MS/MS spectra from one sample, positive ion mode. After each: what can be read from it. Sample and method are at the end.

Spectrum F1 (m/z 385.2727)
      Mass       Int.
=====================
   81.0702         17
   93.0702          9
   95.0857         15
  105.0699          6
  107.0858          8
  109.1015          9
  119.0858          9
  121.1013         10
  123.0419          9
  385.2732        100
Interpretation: Best ion formula, uncertain: C25H37O3+. Confidence 0.83. RT 12.6 min.
Fragment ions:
- 385.2732 precursor
- 121.1013 C9H13+
- 119.0858 C9H11+
- 109.1015 C8H13+
- 107.0858 C8H11+
- 105.0699 C8H9+
- 95.0857 C7H11+
- 93.0702 C7H9+
- 81.0702 C6H9+

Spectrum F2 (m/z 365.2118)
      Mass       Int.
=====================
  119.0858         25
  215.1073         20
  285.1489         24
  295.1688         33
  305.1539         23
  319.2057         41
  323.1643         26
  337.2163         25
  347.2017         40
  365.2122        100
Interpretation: Best ion formula, uncertain: C24H29O3+. Confidence 0.53. RT 12.9 min.
Fragment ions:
- 365.2122 precursor
- 347.2017 C24H27O2+ (H2O lost)
- 337.2163 C23H29O2+ (CO lost)
- 323.1643 C21H23O3+ (C3H6 lost)
- 319.2057 C23H27O+ (CH2O2 lost)
- 305.1539 C21H21O2+ (C3H8O lost)
- 295.1688 C20H23O2+ (C4H6O lost)
- 285.1489 C18H21O3+ (C6H8 lost)
- 215.1073 C14H15O2+
- 119.0858 C9H11+

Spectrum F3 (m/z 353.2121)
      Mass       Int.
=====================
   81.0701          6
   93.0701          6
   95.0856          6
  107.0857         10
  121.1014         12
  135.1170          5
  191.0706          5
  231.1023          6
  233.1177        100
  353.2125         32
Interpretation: Best ion formula, uncertain: C23H29O3+. Confidence 0.80. RT 11.7 min.
Fragment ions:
- 353.2125 precursor
- 233.1177 C14H17O3+
- 231.1023 C14H15O3+
- 191.0706 C11H11O3+
- 135.1170 C10H15+
- 121.1014 C9H13+
- 107.0857 C8H11+
- 95.0856 C7H11+
- 93.0701 C7H9+
- 81.0701 C6H9+

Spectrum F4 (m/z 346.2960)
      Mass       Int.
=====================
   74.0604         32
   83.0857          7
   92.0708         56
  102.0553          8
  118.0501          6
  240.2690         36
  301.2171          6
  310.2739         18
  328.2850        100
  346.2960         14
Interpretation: Likely formula C19H39NO4 ([M+H]+, ion C19H40NO4+). Likely class: Fatty Acyls. Confidence 0.99. RT 12.7 min.
Fragment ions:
- 346.2960 precursor
- 328.2850 C19H38NO3+ (H2O lost)
- 310.2739 C19H36NO2+ (2 H2O lost)
- 240.2690 C16H34N+
- 118.0501 C4H8NO3+
- 102.0553 C4H8NO2+
- 92.0708 C3H10NO2+
- 83.0857 C6H11+
- 74.0604 C3H8NO+
Possible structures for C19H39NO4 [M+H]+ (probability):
- CCCCCCCCCCCCCCC(O)C(=O)NC(CO)CO (in silico) 0.16
- not listed 0.84

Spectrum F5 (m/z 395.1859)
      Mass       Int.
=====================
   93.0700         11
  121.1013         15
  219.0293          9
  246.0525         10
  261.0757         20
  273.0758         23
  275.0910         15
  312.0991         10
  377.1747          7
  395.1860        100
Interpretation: The ion is best explained as C24H27O5+. RT 12.0 min.
Fragment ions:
- 395.1860 precursor
- 377.1747 C24H25O4+ (H2O lost)
- 312.0991 C18H16O5+•
- 275.0910 C15H15O5+
- 273.0758 C15H13O5+
- 261.0757 C14H13O5+
- 246.0525 C13H10O5+•
- 219.0293 C11H7O5+
- 121.1013 C9H13+
- 93.0700 C7H9+

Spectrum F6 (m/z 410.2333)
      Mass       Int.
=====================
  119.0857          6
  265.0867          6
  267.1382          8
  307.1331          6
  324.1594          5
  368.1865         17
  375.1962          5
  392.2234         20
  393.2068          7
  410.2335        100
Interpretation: Best ion formula, uncertain: C25H32NO4+. Confidence 0.53. RT 11.8 min.
Fragment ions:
- 410.2335 precursor
- 393.2068 C25H29O4+ (NH3 lost)
- 392.2234 C25H30NO3+ (H2O lost)
- 375.1962 C25H27O3+ (H2O + NH3 lost)
- 368.1865 C22H26NO4+ (C3H6 lost)
- 324.1594 C20H22NO3+ (C5H10O lost)
- 307.1331 C20H19O3+
- 267.1382 C18H19O2+
- 265.0867 C17H13O3+
- 119.0857 C9H11+

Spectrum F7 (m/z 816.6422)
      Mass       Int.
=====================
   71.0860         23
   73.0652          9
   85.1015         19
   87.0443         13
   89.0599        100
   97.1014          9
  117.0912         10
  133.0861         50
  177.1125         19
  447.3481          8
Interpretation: Likely formula C42H86O13 ([M+NH4]+, ion C42H90NO13+). Likely class: Organooxygen compounds. Confidence 0.95. RT 13.4 min.
Fragment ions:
- 447.3481 C28H47O4+
- 177.1125 C8H17O4+
- 133.0861 C6H13O3+
- 117.0912 C6H13O2+
- 97.1014 C7H13+
- 89.0599 C4H9O2+
- 87.0443 C4H7O2+
- 85.1015 C6H13+
- 73.0652 C4H9O+
- 71.0860 C5H11+
Possible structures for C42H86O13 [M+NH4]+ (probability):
- CCCCCCCCCCCCCCCCCCOCCOCCOCCOCCOCCOCCOCCOCCOCCOCCOCCOCCO 0.49
- not listed 0.51

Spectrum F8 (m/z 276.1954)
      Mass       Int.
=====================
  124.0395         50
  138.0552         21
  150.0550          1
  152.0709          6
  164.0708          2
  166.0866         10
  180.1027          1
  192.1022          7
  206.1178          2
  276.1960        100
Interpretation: Likely formula C17H25NO2 ([M+H]+, ion C17H26NO2+). Confidence 0.91. RT 13.2 min.
Fragment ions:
- 276.1960 precursor
- 192.1022 C11H14NO2+ (C6H12 lost)
- 166.0866 C9H12NO2+
- 164.0708 C9H10NO2+
- 152.0709 C8H10NO2+
- 138.0552 C7H8NO2+
- 124.0395 C6H6NO2+
Possible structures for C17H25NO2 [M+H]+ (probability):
- CCC1Oc2cc[nH]c(=O)c2C2C(C)CC(C)CC12C 0.20
- CC1CC(C)C2c3c(ccn(O)c3=O)CC(C)C2(C)C1 0.09
- not listed 0.71

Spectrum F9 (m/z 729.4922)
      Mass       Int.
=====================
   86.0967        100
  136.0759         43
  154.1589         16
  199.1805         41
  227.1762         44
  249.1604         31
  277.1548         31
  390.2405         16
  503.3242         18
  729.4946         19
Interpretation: Likely formula C39H64N6O7 ([M+H]+, ion C39H65N6O7+). Likely class: Carboxylic acids and derivatives. Confidence 0.98. RT 11.9 min.
Fragment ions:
- 729.4946 precursor
- 503.3242 C27H43N4O5+
- 390.2405 C21H32N3O4+
- 277.1548 C15H21N2O3+
- 249.1604 C14H21N2O2+
- 227.1762 C12H23N2O2+
- 199.1805 C11H23N2O+
- 154.1589 C10H20N+
- 136.0759 C8H10NO+
- 86.0967 C5H12N+

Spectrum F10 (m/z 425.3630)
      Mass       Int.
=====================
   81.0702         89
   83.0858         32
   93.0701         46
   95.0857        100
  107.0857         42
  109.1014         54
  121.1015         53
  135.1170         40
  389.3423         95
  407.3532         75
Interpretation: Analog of 11-deoxy Prostaglandin F1-beta (CCCCCC(O)C=CC1CCC(O)C1CCCCCCC(=O)O); mass difference +84.0939, +C6H12. Ion C26H49O4+, neutral C26H48O4. The formula is firmer than the structure. RT 11.8 min.
Fragment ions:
- 389.3423 C26H45O2+ (2 H2O lost)
- 135.1170 C10H15+
- 121.1015 C9H13+
- 109.1014 C8H13+
- 107.0857 C8H11+
- 95.0857 C7H11+
- 93.0701 C7H9+
- 83.0858 C6H11+
- 81.0702 C6H9+

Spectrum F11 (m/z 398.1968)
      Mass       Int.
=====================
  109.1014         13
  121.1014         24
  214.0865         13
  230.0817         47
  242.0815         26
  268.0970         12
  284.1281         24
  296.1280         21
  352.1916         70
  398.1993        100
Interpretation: Best ion formula, uncertain: C23H28NO5+. Confidence 0.69. RT 12.0 min.
Fragment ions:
- 398.1993 precursor
- 352.1916 C22H26NO3+ (CH2O2 lost)
- 296.1280 C18H18NO3+
- 284.1281 C17H18NO3+
- 268.0970 C16H14NO3+
- 242.0815 C14H12NO3+
- 230.0817 C13H12NO3+
- 214.0865 C13H12NO2+
- 121.1014 C9H13+
- 109.1014 C8H13+

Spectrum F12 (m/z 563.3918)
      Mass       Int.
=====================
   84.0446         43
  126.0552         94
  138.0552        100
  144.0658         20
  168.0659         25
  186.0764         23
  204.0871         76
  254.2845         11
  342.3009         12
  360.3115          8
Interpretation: Likely formula C28H54N2O9 ([M+H]+, ion C28H55N2O9+). Likely class: Organooxygen compounds. Confidence 0.91. RT 12.4 min.
Fragment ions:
- 360.3115 C20H42NO4+
- 342.3009 C20H40NO3+
- 254.2845 C17H36N+
- 204.0871 C8H14NO5+
- 186.0764 C8H12NO4+
- 168.0659 C8H10NO3+
- 144.0658 C6H10NO3+
- 138.0552 C7H8NO2+
- 126.0552 C6H8NO2+
- 84.0446 C4H6NO+

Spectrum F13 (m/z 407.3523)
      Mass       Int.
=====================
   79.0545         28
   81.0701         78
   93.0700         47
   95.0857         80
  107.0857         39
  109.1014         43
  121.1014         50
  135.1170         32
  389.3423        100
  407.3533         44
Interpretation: Composition C26H47O3+; not identified further. Confidence 0.99. Possibly an in-source product of F10. RT 11.8 min.
Fragment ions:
- 407.3533 precursor
- 389.3423 C26H45O2+ (H2O lost)
- 135.1170 C10H15+
- 121.1014 C9H13+
- 109.1014 C8H13+
- 107.0857 C8H11+
- 95.0857 C7H11+
- 93.0700 C7H9+
- 81.0701 C6H9+
- 79.0545 C6H7+

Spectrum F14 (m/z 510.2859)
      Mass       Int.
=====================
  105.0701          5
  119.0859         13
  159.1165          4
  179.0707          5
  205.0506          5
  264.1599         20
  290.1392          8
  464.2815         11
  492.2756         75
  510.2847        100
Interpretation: Composition C30H40NO6+; not identified further. Confidence 0.99. RT 12.5 min.
Fragment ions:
- 510.2847 precursor
- 492.2756 C30H38NO5+ (H2O lost)
- 464.2815 C29H38NO4+ (CH2O2 lost)
- 290.1392 C16H20NO4+
- 264.1599 C15H22NO3+
- 205.0506 C11H9O4+
- 179.0707 C10H11O3+
- 159.1165 C12H15+
- 119.0859 C9H11+
- 105.0701 C8H9+

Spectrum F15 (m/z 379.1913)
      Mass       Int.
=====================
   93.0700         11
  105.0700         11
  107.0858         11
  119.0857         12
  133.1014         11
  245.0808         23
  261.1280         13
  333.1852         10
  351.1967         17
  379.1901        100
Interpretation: Level 4: C24H27O4+. RT 11.8 min.
Fragment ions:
- 379.1901 precursor
- 351.1967 C23H27O3+ (CO lost)
- 333.1852 C23H25O2+ (CH2O2 lost)
- 261.1280 C19H17O+
- 245.0808 C14H13O4+
- 133.1014 C10H13+
- 119.0857 C9H11+
- 107.0858 C8H11+
- 105.0700 C8H9+
- 93.0700 C7H9+

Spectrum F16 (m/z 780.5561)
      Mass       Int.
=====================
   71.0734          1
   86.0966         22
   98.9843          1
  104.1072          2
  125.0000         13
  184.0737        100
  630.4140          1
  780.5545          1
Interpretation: PC 36:5, C44H78NO8P, [M+H]+; phosphatidylcholine by its class-specific fragments. RT 12.0 min.
Fragment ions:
- 780.5545 precursor
- 184.0737 C5H15NO4P+
- 125.0000 C2H6O4P+
- 86.0966 C5H12N+

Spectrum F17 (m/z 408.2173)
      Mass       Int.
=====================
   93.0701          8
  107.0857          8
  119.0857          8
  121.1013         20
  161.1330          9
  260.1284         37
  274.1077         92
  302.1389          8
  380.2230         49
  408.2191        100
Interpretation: Composition C25H30NO4+; not identified further. Confidence 0.93. RT 12.1 min.
Fragment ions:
- 408.2191 precursor
- 380.2230 C24H30NO3+ (CO lost)
- 302.1389 C17H20NO4+
- 274.1077 C15H16NO4+
- 260.1284 C15H18NO3+
- 161.1330 C12H17+
- 121.1013 C9H13+
- 119.0857 C9H11+
- 107.0857 C8H11+
- 93.0701 C7H9+

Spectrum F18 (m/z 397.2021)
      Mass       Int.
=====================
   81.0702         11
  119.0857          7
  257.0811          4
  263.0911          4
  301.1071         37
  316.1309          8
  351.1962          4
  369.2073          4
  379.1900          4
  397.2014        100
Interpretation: Best ion formula, uncertain: C24H29O5+. Confidence 0.72. RT 11.9 min.
Fragment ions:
- 397.2014 precursor
- 379.1900 C24H27O4+ (H2O lost)
- 369.2073 C23H29O4+ (CO lost)
- 351.1962 C23H27O3+ (CH2O2 lost)
- 316.1309 C18H20O5+•
- 301.1071 C17H17O5+ (C7H12 lost)
- 263.0911 C14H15O5+
- 257.0811 C15H13O4+
- 119.0857 C9H11+
- 81.0702 C6H9+

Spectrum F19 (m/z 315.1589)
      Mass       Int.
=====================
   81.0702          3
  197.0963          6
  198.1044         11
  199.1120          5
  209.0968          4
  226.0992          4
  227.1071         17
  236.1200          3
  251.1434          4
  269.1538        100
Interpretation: Likely formula C19H22O4 ([M+H]+, ion C19H23O4+). Confidence 0.78. RT 13.1 min.
Fragment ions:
- 269.1538 C18H21O2+ (CH2O2 lost)
- 227.1071 C15H15O2+ (C4H8O2 lost)
- 199.1120 C14H15O+
- 198.1044 C14H14O+•
- 197.0963 C14H13O+

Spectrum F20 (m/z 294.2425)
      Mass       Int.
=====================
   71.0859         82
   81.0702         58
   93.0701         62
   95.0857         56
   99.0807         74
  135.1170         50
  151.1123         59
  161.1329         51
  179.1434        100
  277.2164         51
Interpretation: Composition C18H32NO2+; not identified further. Confidence 0.99. RT 11.9 min.
Fragment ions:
- 277.2164 C18H29O2+ (NH3 lost)
- 179.1434 C12H19O+
- 161.1329 C12H17+
- 151.1123 C10H15O+
- 135.1170 C10H15+
- 99.0807 C6H11O+
- 95.0857 C7H11+
- 93.0701 C7H9+
- 81.0702 C6H9+
- 71.0859 C5H11+

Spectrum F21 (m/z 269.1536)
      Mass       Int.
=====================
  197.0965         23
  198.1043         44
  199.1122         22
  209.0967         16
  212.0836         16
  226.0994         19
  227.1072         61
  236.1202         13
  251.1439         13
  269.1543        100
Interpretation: Composition C18H21O2+; not identified further. Confidence 0.99. RT 13.1 min.
Fragment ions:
- 269.1543 precursor
- 251.1439 C18H19O+ (H2O lost)
- 236.1202 C17H16O+•
- 227.1072 C15H15O2+ (C3H6 lost)
- 226.0994 C15H14O2+•
- 212.0836 C14H12O2+•
- 209.0967 C15H13O+ (C3H8O lost)
- 199.1122 C14H15O+ (C4H6O lost)
- 198.1043 C14H14O+•
- 197.0965 C14H13O+ (C4H8O lost)

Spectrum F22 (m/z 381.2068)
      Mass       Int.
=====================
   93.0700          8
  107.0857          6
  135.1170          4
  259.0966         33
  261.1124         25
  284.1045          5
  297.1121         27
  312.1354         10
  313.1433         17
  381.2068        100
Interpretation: Best ion formula, uncertain: C24H29O4+. Confidence 0.64. RT 12.9 min.
Fragment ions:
- 381.2068 precursor
- 313.1433 C19H21O4+ (C5H8 lost)
- 312.1354 C19H20O4+•
- 297.1121 C18H17O4+ (C6H12 lost)
- 284.1045 C17H16O4+•
- 261.1124 C15H17O4+
- 259.0966 C15H15O4+
- 135.1170 C10H15+
- 107.0857 C8H11+
- 93.0700 C7H9+

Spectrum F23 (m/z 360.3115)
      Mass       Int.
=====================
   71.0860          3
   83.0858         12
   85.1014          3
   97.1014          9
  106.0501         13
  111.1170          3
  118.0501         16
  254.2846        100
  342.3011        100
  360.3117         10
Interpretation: Likely formula C20H41NO4 ([M+H]+, ion C20H42NO4+). Confidence 0.97. RT 13.3 min.
Fragment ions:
- 360.3117 precursor
- 342.3011 C20H40NO3+ (H2O lost)
- 254.2846 C17H36N+
- 118.0501 C4H8NO3+
- 106.0501 C3H8NO3+
- 97.1014 C7H13+
- 83.0858 C6H11+

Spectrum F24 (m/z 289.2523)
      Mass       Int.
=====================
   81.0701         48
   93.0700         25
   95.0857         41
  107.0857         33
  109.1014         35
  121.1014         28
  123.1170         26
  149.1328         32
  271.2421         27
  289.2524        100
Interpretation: Composition C20H33O+; not identified further. Confidence 1.00. RT 12.8 min.
Fragment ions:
- 289.2524 precursor
- 271.2421 C20H31+ (H2O lost)
- 149.1328 C11H17+
- 123.1170 C9H15+
- 121.1014 C9H13+
- 109.1014 C8H13+
- 107.0857 C8H11+
- 95.0857 C7H11+
- 93.0700 C7H9+
- 81.0701 C6H9+

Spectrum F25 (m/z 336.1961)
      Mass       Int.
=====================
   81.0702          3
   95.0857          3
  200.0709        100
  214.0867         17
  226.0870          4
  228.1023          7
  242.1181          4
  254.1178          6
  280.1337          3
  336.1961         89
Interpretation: Composition C22H26NO2+; not identified further. Confidence 1.00. RT 12.7 min.
Fragment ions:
- 336.1961 precursor
- 254.1178 C16H16NO2+ (C6H10 lost)
- 228.1023 C14H14NO2+
- 214.0867 C13H12NO2+
- 200.0709 C12H10NO2+

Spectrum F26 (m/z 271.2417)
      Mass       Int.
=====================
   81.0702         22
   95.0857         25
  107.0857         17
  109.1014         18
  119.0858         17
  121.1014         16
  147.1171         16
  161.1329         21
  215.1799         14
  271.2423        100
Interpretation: Composition C20H31+; not identified further. Confidence 1.00. RT 12.4 min.
Fragment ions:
- 271.2423 precursor
- 215.1799 C16H23+ (C4H8 lost)
- 161.1329 C12H17+
- 147.1171 C11H15+
- 121.1014 C9H13+
- 119.0858 C9H11+
- 109.1014 C8H13+
- 107.0857 C8H11+
- 95.0857 C7H11+
- 81.0702 C6H9+

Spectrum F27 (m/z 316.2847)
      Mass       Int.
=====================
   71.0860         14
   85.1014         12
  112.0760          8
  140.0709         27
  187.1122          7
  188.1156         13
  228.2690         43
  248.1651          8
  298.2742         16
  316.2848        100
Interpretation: Likely formula C18H37NO3 ([M+H]+, ion C18H38NO3+). Confidence 0.87. RT 12.2 min.
Fragment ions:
- 316.2848 precursor
- 298.2742 C18H36NO2+ (H2O lost)
- 228.2690 C15H34N+ (C3H4O3 lost)
- 112.0760 C6H10NO+
- 85.1014 C6H13+
- 71.0860 C5H11+
Possible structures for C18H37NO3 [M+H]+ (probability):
- CCCCCCCCCCCCCCCNC(=O)C(O)CO (in silico) 0.19
- not listed 0.81

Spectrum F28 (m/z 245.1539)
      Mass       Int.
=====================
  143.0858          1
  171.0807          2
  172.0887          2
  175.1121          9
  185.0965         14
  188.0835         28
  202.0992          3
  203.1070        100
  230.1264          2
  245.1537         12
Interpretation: Composition C16H21O2+; not identified further. Confidence 1.00. RT 12.2 min.
Fragment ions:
- 245.1537 precursor
- 203.1070 C13H15O2+ (C3H6 lost)
- 188.0835 C12H12O2+•
- 185.0965 C13H13O+ (C3H8O lost)
- 175.1121 C12H15O+ (C4H6O lost)

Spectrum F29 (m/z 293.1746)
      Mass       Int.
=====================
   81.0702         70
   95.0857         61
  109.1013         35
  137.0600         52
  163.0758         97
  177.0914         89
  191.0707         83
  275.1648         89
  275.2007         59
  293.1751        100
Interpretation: Composition C17H25O4+; not identified further. Confidence 0.98. RT 11.7 min.
Fragment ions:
- 293.1751 precursor
- 275.1648 C17H23O3+ (H2O lost)
- 191.0707 C11H11O3+
- 177.0914 C11H13O2+
- 163.0758 C10H11O2+
- 137.0600 C8H9O2+
- 109.1013 C8H13+
- 95.0857 C7H11+
- 81.0702 C6H9+

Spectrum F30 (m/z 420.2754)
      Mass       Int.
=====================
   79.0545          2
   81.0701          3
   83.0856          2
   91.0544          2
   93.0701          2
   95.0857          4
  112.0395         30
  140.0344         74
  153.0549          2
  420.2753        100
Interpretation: Composition C24H38NO5+; not identified further. Confidence 0.95. RT 12.1 min.
Fragment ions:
- 420.2753 precursor
- 140.0344 C6H6NO3+
- 112.0395 C5H6NO2+
- 95.0857 C7H11+
- 81.0701 C6H9+

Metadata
Species: Solanum lycopersicum
Mass spectrometer: Q Exactive
Preparation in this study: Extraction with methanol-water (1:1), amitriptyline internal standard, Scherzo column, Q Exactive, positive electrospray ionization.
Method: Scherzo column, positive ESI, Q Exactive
Extract: moist swab (50% ethanol)
Material: Surface
Data set: Tomato Endophyte Positive Mode
MassIVE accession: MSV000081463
